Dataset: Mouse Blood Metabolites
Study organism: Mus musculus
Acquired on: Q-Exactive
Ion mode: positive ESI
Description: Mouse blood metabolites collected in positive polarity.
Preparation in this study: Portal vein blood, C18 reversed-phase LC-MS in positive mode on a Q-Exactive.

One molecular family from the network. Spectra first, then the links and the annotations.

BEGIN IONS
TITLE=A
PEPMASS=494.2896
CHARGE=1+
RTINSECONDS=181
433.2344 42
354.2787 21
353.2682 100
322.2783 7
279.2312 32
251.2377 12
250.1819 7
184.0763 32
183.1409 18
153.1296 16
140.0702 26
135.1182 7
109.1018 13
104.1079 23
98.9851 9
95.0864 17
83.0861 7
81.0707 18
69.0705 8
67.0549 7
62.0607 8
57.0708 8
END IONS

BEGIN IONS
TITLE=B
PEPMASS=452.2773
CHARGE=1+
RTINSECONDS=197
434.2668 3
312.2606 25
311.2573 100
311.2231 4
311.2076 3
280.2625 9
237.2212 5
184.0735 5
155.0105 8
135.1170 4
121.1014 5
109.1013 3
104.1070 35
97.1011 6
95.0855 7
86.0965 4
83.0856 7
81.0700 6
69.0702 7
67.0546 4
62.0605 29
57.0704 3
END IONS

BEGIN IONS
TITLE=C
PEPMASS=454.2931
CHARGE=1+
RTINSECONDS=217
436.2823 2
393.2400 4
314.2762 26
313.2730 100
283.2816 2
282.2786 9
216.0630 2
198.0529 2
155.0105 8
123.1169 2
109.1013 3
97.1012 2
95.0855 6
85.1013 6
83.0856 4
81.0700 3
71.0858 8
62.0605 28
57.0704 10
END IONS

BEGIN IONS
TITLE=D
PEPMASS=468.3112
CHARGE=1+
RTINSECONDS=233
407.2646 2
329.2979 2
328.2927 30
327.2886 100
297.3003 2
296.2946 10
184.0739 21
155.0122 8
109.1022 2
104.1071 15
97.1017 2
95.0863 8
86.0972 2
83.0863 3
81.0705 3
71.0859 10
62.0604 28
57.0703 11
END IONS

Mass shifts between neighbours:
D - C: 14.0181 (+CH2)
D - B: 16.0340 (+CH4)
A - B: 42.0123 (+C2H2O)

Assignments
C: lysophosphatidylethanolamine; LPE 16:0; C21H44NO7P; [M+H]+.
D: The ion is C22H47NO7P+. Likely class: Glycerophospholipids.
B: [M+H]+ of LPE 16:1, C21H42NO7P (rule-based lipid annotation). The chain is known only by its carbons and double bonds.
A: Assigned ions: 433.2344 C21H38O7P+, 353.2682 C21H37O4+. The ion is C23H45NO8P+. Likely class: Glycerophospholipids. Estimated probability 0.99.
